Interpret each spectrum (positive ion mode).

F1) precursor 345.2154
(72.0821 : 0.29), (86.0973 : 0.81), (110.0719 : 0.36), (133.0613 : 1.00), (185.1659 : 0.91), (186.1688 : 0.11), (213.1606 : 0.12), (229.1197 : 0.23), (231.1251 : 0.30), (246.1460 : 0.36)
Likely formula C15H28N4O5 ([M+H]+, ion C15H29N4O5+). Observed at 30 s.
Candidates for C15H28N4O5 [M+H]+, with the chance of each: Val-Leu-Asn, CC(C)CC(NC(=O)C(N)C(C)C)C(=O)NC(CC(N)=O)C(=O)O 21% | Val-Ile-Asn, CCC(C)C(NC(=O)C(N)C(C)C)C(=O)NC(CC(N)=O)C(=O)O 8% | not listed 71%
Peak assignments: 231.1251 C14H17NO2+• | 229.1197 C13H15N3O+• | 133.0613 C4H9N2O3+ | 110.0719 C5H8N3+

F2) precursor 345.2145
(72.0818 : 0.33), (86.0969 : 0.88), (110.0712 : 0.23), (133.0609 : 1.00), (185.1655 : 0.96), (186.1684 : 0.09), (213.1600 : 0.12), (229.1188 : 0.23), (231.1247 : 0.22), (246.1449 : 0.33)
Likely formula C15H28N4O5 ([M+H]+, ion C15H29N4O5+). Observed at 32 s.
Candidates for C15H28N4O5 [M+H]+, with the chance of each: Val-Leu-Asn, CC(C)CC(NC(=O)C(N)C(C)C)C(=O)NC(CC(N)=O)C(=O)O 21% | Val-Ile-Asn, CCC(C)C(NC(=O)C(N)C(C)C)C(=O)NC(CC(N)=O)C(=O)O 8% | not listed 71%
Peak assignments: 246.1449 C10H20N3O4+ | 229.1188 C10H17N2O4+ | 213.1600 C11H21N2O2+ | 185.1655 C10H21N2O+ | 133.0609 C4H9N2O3+ | 110.0712 C5H8N3+ | 86.0969 C5H12N+

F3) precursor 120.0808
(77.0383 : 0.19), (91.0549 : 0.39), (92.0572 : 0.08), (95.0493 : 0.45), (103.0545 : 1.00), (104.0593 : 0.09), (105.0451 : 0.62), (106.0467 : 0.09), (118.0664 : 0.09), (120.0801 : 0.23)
The ion is C8H10N+. Observed at 32 s.
Peak assignments: 120.0801 C8H10N+ (precursor) | 103.0545 C8H7+ | 91.0549 C7H7+ | 77.0383 C6H5+

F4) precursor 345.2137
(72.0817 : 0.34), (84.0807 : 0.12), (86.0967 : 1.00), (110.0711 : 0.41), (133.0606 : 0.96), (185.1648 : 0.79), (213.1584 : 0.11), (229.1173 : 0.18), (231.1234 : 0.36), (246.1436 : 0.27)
Likely formula C15H28N4O5 ([M+H]+, ion C15H29N4O5+). Observed at 33 s.
Candidates for C15H28N4O5 [M+H]+, with the chance of each: Val-Leu-Asn, CC(C)CC(NC(=O)C(N)C(C)C)C(=O)NC(CC(N)=O)C(=O)O 21% | Val-Ile-Asn, CCC(C)C(NC(=O)C(N)C(C)C)C(=O)NC(CC(N)=O)C(=O)O 8% | not listed 71%
Peak assignments: 246.1436 C10H20N3O4+ | 229.1173 C10H17N2O4+ | 213.1584 C11H21N2O2+ | 185.1648 C10H21N2O+ | 133.0606 C4H9N2O3+ | 110.0711 C5H8N3+ | 86.0967 C5H12N+ | 84.0807 C5H10N+

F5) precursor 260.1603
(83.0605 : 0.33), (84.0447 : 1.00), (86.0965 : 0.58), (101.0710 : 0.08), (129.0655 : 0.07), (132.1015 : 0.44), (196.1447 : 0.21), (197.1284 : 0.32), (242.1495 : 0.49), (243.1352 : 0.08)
Level 3: related to the [M+H]+ ion of gamma-Glutamylleucine, CC(C)CC(NC(=O)CCC(N)C(=O)O)C(=O)O, with +HN -O (-0.9840 Da). (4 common, 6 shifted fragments) That gives C11H21N3O4 ([M+H]+). The formula is firmer than the structure. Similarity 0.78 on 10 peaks. Observed at 38 s.
Peak assignments: 242.1495 C11H20N3O3+ | 197.1284 C10H17N2O2+ | 132.1015 C6H14NO2+ | 129.0655 C5H9N2O2+ | 101.0710 C4H9N2O+ | 86.0965 C5H12N+ | 84.0447 C4H6NO+ | 83.0605 C4H7N2+

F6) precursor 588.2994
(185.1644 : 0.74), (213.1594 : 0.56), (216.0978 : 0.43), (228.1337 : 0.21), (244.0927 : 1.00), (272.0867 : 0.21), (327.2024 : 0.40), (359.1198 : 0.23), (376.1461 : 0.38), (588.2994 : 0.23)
Likely formula C24H41N7O10 ([M+H]+, ion C24H42N7O10+). Class: Carboxylic acids and derivatives. Observed at 40 s.
Peak assignments: 588.2994 C24H42N7O10+ (precursor) | 376.1461 C13H22N5O8+ | 359.1198 C13H19N4O8+ | 272.0867 C10H14N3O6+ | 228.1337 C10H18N3O3+ | 213.1594 C11H21N2O2+ | 185.1644 C10H21N2O+

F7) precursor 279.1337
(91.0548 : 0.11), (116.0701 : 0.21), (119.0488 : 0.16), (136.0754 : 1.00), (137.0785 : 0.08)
Neutral formula C14H18N2O4 ([M+H]+); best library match tyrosyl-proline, SMILES C1CCN(C(=O)C(N)Cc2ccc(O)cc2)C1C(=O)O. Regioisomers cannot be ruled out by MS2. Observed at 40 s.
Peak assignments: 136.0754 C8H10NO+ tyrosine immonium | 119.0488 C8H7O+ | 116.0701 C5H10NO2+ | 91.0548 C7H7+ benzyl/tropylium

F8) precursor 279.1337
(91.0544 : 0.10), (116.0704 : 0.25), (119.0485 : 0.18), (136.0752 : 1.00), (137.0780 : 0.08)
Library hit: tyrosyl-proline; C14H18N2O4; [M+H]+; NC(Cc1ccc(O)cc1)C(=O)N1CCCC1C(=O)O. Observed at 42 s.
Peak assignments: 136.0752 C8H10NO+ tyrosine immonium | 119.0485 C8H7O+ | 116.0704 C5H10NO2+ | 91.0544 C7H7+ benzyl/tropylium

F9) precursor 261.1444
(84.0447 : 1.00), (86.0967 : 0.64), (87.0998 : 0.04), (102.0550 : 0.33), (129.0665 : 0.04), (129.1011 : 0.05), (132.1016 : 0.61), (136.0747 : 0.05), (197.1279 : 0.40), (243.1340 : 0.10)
Likely formula C11H20N2O5 ([M+H]+, ion C11H21N2O5+). Class: Carboxylic acids and derivatives. Observed at 42 s.
Candidates for C11H20N2O5 [M+H]+, with the chance of each: Glu-Leu, CC(C)CC(NC(=O)C(N)CCC(=O)O)C(=O)O 50% | glutamylisoleucine, CCC(C)C(NC(=O)C(N)CCC(=O)O)C(=O)O 4% | not listed 46%
Peak assignments: 243.1340 C11H19N2O4+ | 197.1279 C10H17N2O2+ | 136.0747 C8H10NO+ | 132.1016 C6H14NO2+ | 129.1011 C6H13N2O+ | 129.0665 C5H9N2O2+ | 102.0550 C4H8NO2+ | 86.0967 C5H12N+ | 84.0447 C4H6NO+

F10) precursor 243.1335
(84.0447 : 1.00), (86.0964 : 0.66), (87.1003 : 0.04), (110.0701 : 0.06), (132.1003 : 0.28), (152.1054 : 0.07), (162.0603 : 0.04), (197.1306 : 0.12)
The ion is C11H19N2O4+. Observed at 42 s.
Peak assignments: 86.0964 C5H12N+ | 84.0447 C4H6NO+

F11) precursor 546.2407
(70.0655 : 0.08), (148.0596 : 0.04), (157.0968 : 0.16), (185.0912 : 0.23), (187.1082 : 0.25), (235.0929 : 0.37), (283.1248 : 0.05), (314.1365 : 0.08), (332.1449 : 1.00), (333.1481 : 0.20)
Likely formula C22H35N5O11 ([M+H]+, ion C22H36N5O11+). Observed at 44 s.
Candidates for C22H35N5O11 [M+H]+, with the chance of each: CC(C)C(NC(=O)C(N)CC(=O)O)C(=O)N1CCCC1C(=O)NC(CO)C(=O)NC(CCC(=O)O)C(=O)O (in silico) 22% | not listed 78%
Peak assignments: 332.1449 C13H22N3O7+ | 283.1248 C8H19N4O7+ | 235.0929 C8H15N2O6+ | 187.1082 C8H15N2O3+ | 185.0912 C8H13N2O3+ | 157.0968 C7H13N2O2+ | 148.0596 C5H10NO4+ | 70.0655 C4H8N+

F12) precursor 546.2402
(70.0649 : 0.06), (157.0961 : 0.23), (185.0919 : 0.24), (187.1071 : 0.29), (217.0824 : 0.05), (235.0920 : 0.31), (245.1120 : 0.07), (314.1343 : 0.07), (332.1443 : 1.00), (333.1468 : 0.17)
Likely formula C22H35N5O11 ([M+H]+, ion C22H36N5O11+). Class: Polypeptides. Observed at 45 s.
Candidates for C22H35N5O11 [M+H]+, with the chance of each: CC(C)C(NC(=O)C(N)CC(=O)O)C(=O)N1CCCC1C(=O)NC(CO)C(=O)NC(CCC(=O)O)C(=O)O (in silico) 22% | not listed 78%
Peak assignments: 332.1443 C13H22N3O7+ | 314.1343 C13H20N3O6+ | 245.1120 C10H17N2O5+ | 235.0920 C8H15N2O6+ | 217.0824 C8H13N2O5+ | 187.1071 C8H15N2O3+ | 185.0919 C8H13N2O3+ | 157.0961 C7H13N2O2+ | 70.0649 C4H8N+

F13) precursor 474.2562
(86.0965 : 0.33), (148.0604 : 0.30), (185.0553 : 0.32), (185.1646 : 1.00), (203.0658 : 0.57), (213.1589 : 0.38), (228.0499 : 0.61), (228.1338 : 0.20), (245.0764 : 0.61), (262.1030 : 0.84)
Likely formula C20H35N5O8 ([M+H]+, ion C20H36N5O8+). Class: Polypeptides. Observed at 54 s.
Peak assignments: 262.1030 C9H16N3O6+ | 245.0764 C9H13N2O6+ | 228.1338 C10H18N3O3+ | 213.1589 C11H21N2O2+ | 203.0658 C7H11N2O5+ | 185.1646 C10H21N2O+ | 185.0553 C7H9N2O4+ | 148.0604 C5H10NO4+ | 86.0965 C5H12N+

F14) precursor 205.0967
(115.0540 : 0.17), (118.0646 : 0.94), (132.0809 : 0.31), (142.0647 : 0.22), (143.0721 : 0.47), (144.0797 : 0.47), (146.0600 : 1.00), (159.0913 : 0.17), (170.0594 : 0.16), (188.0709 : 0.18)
[M+H]+, C11H12N2O2, NC(Cc1c[nH]c2ccccc12)C(=O)O, Tryptophan [level 2]. Observed at 57 s.
Peak assignments: 188.0709 C11H10NO2+ | 170.0594 C11H8NO+ | 159.0913 C10H11N2+ tryptophan immonium | 146.0600 C9H8NO+ | 144.0797 C10H10N+ | 143.0721 C10H9N+• | 142.0647 C10H8N+ | 132.0809 C9H10N+ | 118.0646 C8H8N+ | 115.0540 C9H7+

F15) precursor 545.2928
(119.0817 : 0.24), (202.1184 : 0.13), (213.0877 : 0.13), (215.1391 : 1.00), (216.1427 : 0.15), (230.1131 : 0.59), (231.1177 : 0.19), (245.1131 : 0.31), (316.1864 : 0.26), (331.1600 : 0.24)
Likely formula C23H40N6O9 ([M+H]+, ion C23H41N6O9+). Class: Carboxylic acids and derivatives. Observed at 70 s.
Candidates for C23H40N6O9 [M+H]+, with the chance of each: CC(C)C(NC(=O)C1CCCN1C(=O)C(NC(=O)C(CCC(N)=O)NC(=O)C(N)C(C)O)C(C)O)C(=O)O (in silico) 22% | not listed 78%
Peak assignments: 331.1600 C13H23N4O6+ | 316.1864 C14H26N3O5+ | 230.1131 C9H16N3O4+ | 215.1391 C10H19N2O3+ | 202.1184 C8H16N3O3+ | 119.0817 C4H11N2O2+

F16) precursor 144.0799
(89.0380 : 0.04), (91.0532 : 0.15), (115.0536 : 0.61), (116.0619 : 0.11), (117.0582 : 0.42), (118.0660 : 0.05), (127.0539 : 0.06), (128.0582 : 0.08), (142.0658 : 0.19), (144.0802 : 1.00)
The ion is C10H10N+. Observed at 73 s.
Peak assignments: 144.0802 C10H10N+ (precursor) | 127.0539 C10H7+ | 116.0619 C9H8+• | 115.0536 C9H7+ | 91.0532 C7H7+ | 89.0380 C7H5+

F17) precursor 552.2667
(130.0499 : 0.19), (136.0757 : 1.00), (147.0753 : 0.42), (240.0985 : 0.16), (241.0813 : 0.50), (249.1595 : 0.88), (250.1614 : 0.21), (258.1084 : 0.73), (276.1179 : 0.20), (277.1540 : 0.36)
Likely formula C25H37N5O9 ([M+H]+, ion C25H38N5O9+). Class: Polypeptides. Observed at 78 s.
Candidates for C25H37N5O9 [M+H]+, with the chance of each: CC(C)CC(NC(=O)C(N)Cc1ccc(O)cc1)C(=O)NC(CCC(=O)O)C(=O)NC(CCC(N)=O)C(=O)O (in silico) 7% | CCC(C)C(NC(=O)C(N)Cc1ccc(O)cc1)C(=O)NC(CCC(=O)O)C(=O)NC(CCC(N)=O)C(=O)O (in silico) 3% | not listed 90%
Peak assignments: 277.1540 C15H21N2O3+ | 276.1179 C10H18N3O6+ | 258.1084 C10H16N3O5+ | 249.1595 C14H21N2O2+ | 241.0813 C10H13N2O5+ | 147.0753 C5H11N2O3+ | 136.0757 C8H10NO+ | 130.0499 C5H8NO3+

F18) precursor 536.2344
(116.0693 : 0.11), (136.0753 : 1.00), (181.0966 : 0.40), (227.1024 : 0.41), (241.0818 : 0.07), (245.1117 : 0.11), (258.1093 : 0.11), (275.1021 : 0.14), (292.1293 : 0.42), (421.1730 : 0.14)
Likely formula C24H33N5O9 ([M+H]+, ion C24H34N5O9+). Observed at 80 s.
Candidates for C24H33N5O9 [M+H]+, with the chance of each: NC(=O)CCC(NC(=O)C(N)Cc1ccc(O)cc1)C(=O)NC(CCC(=O)O)C(=O)N1CCCC1C(=O)O (in silico) 23% | not listed 77%
Peak assignments: 292.1293 C14H18N3O4+ | 275.1021 C14H15N2O4+ | 245.1117 C10H17N2O5+ | 241.0818 C10H13N2O5+ | 227.1024 C10H15N2O4+ | 181.0966 C9H13N2O2+ | 136.0753 C8H10NO+

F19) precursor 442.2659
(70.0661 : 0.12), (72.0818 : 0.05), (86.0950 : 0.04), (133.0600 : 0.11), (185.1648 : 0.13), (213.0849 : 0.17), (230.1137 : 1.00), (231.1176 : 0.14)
Likely formula C20H35N5O6 ([M+H]+, ion C20H36N5O6+). Observed at 81 s.
Candidates for C20H35N5O6 [M+H]+, with the chance of each: CCC(C)C(N)C(=O)NC(C(=O)N1CCCC1C(=O)NC(CC(N)=O)C(=O)O)C(C)C (in silico) 10% | CC(C)CC(N)C(=O)NC(C(=O)N1CCCC1C(=O)NC(CC(N)=O)C(=O)O)C(C)C (in silico) 7% | not listed 83%
Peak assignments: 230.1137 C9H16N3O4+ | 213.0849 C7H11N5O3+• | 185.1648 C10H21N2O+ | 133.0600 C4H9N2O3+

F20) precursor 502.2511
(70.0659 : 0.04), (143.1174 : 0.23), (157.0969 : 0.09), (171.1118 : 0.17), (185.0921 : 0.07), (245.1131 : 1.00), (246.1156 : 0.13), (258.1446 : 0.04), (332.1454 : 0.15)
Likely formula C21H35N5O9 ([M+H]+, ion C21H36N5O9+). Observed at 91 s.
Peak assignments: 332.1454 C13H22N3O7+ | 258.1446 C11H20N3O4+ | 245.1131 C10H17N2O5+ | 185.0921 C8H13N2O3+ | 171.1118 C8H15N2O2+ | 157.0969 C7H13N2O2+ | 143.1174 C7H15N2O+ | 70.0659 C4H8N+

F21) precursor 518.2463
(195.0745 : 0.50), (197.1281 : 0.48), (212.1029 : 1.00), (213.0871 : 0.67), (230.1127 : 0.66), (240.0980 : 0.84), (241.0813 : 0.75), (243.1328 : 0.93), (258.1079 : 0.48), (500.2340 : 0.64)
Likely formula C21H35N5O10 ([M+H]+, ion C21H36N5O10+). Observed at 97 s.
Peak assignments: 500.2340 C21H34N5O9+ | 258.1079 C10H16N3O5+ | 243.1328 C11H19N2O4+ | 241.0813 C10H13N2O5+ | 240.0980 C10H14N3O4+ | 230.1127 C9H16N3O4+ | 213.0871 C9H13N2O4+ | 212.1029 C9H14N3O3+ | 197.1281 C10H17N2O2+

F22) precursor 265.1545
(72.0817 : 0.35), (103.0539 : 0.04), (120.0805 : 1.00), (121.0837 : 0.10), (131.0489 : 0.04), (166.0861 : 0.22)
The ion is C14H21N2O3+. Observed at 122 s.
Peak assignments: 166.0861 C9H12NO2+ | 131.0489 C9H7O+ | 120.0805 C8H10N+ | 103.0539 C8H7+

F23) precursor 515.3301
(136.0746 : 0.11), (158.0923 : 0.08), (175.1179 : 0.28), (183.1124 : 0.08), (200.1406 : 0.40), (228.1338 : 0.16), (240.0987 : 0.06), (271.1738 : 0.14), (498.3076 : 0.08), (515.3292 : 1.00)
Likely formula C22H42N8O6 ([M+H]+, ion C22H43N8O6+). Class: Polypeptides. Observed at 123 s.
Peak assignments: 515.3292 C22H43N8O6+ (precursor) | 271.1738 C10H21N7O2+• | 228.1338 C10H18N3O3+ | 183.1124 C9H15N2O2+ | 175.1179 C6H15N4O2+ | 158.0923 C6H12N3O2+ | 136.0746 C8H10NO+

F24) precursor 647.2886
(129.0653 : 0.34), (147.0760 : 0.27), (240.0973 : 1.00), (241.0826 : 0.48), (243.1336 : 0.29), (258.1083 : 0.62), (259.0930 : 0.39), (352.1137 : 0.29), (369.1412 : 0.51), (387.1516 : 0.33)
Likely formula C26H42N6O13 ([M+H]+, ion C26H43N6O13+). Observed at 124 s.
Candidates for C26H42N6O13 [M+H]+, with the chance of each: CC(C)CC(NC(=O)C(CCC(=O)O)NC(=O)C(CCC(=O)O)NC(=O)C(CCC(N)=O)NC(=O)C(N)CCC(=O)O)C(=O)O (in silico) 11% | CCC(C)C(NC(=O)C(CCC(=O)O)NC(=O)C(CCC(=O)O)NC(=O)C(CCC(N)=O)NC(=O)C(N)CCC(=O)O)C(=O)O (in silico) 8% | not listed 81%
Peak assignments: 352.1137 C15H18N3O7+ | 258.1083 C10H16N3O5+ | 240.0973 C10H14N3O4+ | 147.0760 C5H11N2O3+ | 129.0653 C5H9N2O2+

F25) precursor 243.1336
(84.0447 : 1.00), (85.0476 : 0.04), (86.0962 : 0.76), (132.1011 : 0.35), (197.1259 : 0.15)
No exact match. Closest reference: Pyroglutamylvaline, CC(C)C(NC(=O)C1CCC(=O)N1)C(=O)O ([M+H]+ 229.1183), shifted by +14.0157 (+CH2). 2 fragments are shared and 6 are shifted. Likely C11H18N2O4, observed as [M+H]+. Suggests one more CH2 (methylated form or homolog). The link is tentative. Observed at 178 s.
Peak assignments: 132.1011 C6H14NO2+ | 86.0962 C5H12N+ | 84.0447 C4H6NO+

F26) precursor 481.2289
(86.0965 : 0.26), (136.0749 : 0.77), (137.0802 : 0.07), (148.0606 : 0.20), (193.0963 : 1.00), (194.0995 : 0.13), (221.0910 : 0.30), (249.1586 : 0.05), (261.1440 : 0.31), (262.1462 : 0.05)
The ion is C22H33N4O8+. Observed at 181 s.
Peak assignments: 261.1440 C11H21N2O5+ | 249.1586 C14H21N2O2+ | 221.0910 C11H13N2O3+ | 193.0963 C10H13N2O2+ | 148.0606 C5H10NO4+ | 136.0749 C8H10NO+ | 86.0965 C5H12N+

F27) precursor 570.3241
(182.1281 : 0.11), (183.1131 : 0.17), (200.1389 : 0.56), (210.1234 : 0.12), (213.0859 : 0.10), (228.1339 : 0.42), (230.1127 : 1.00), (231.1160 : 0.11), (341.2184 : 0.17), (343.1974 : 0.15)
Likely formula C25H43N7O8 ([M+H]+, ion C25H44N7O8+). Class: Polypeptides. Observed at 182 s.
Peak assignments: 343.1974 C15H27N4O5+ | 341.2184 C16H29N4O4+ | 230.1127 C9H16N3O4+ | 228.1339 C10H18N3O3+ | 213.0859 C9H13N2O4+ | 210.1234 C10H16N3O2+ | 200.1389 C9H18N3O2+ | 183.1131 C9H15N2O2+ | 182.1281 C9H16N3O+

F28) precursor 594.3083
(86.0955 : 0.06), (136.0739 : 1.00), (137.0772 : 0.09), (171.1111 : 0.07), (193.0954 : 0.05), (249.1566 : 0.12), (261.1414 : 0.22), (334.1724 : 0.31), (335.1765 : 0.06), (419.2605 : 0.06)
Likely formula C28H43N5O9 ([M+H]+, ion C28H44N5O9+). Class: Polypeptides. Observed at 222 s.
Peak assignments: 334.1724 C12H24N5O6+ | 136.0739 C6H8N4+• | 86.0955 C5H12N+

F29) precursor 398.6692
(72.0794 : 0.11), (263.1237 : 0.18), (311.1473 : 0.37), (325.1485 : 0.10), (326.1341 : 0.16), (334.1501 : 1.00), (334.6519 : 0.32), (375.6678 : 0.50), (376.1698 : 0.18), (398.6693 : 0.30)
Not annotated. Observed at 234 s.

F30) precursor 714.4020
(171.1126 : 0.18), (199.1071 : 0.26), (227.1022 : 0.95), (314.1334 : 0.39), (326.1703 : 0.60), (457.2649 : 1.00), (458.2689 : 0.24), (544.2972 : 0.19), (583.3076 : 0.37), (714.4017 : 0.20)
Likely formula C32H55N7O11 ([M+H]+, ion C32H56N7O11+). Observed at 241 s.
Peak assignments: 714.4017 C32H56N7O11+ (precursor) | 314.1334 C13H20N3O6+ | 199.1071 C9H15N2O3+ | 171.1126 C8H15N2O2+

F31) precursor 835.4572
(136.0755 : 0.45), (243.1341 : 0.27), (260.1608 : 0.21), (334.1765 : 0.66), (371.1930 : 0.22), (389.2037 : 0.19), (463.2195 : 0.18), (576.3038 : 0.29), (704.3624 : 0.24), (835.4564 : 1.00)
Likely formula C39H62N8O12 ([M+H]+, ion C39H63N8O12+). Observed at 254 s.
Peak assignments: 835.4564 C39H63N8O12+ (precursor) | 576.3038 C28H42N5O8+ | 136.0755 C8H10NO+

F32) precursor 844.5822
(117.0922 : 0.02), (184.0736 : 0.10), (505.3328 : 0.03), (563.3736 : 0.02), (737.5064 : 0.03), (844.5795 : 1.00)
The ion is best explained as C49H83NO8P+. Observed at 629 s.
Peak assignments: 844.5795 C49H83NO8P+ (precursor) | 737.5064 C42H74O8P+ | 563.3736 C36H51O5+ | 505.3328 C33H45O4+ | 184.0736 C5H15NO4P+

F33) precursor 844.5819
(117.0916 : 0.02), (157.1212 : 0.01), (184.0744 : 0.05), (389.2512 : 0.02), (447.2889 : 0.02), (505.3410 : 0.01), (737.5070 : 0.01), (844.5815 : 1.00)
Precursor ion composition C49H83NO8P+; no structure assigned. Observed at 629 s.
Peak assignments: 844.5815 C49H83NO8P+ (precursor) | 737.5070 C42H74O8P+ | 505.3410 C30H50O4P+ | 447.2889 C30H39O3+ | 184.0744 C12H10NO+ | 157.1212 C9H17O2+ | 117.0916 C6H13O2+

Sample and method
Source given for the study: food fermentation metagenome
Instrument: maXis
Preparation in this study: Standard ethanol extraction; C18 reversed-phase UHPLC on a Bruker maXis Impact, positive polarity LC-MS/MS.
Method: C18 RP-UHPLC, positive, maXis Impact
Extract: ethanol
Material: feta cheese
Food category: Cheese_blend_of_milks_semi_hard_or_soft
Study: GFOP - Food - Plate7 cheese
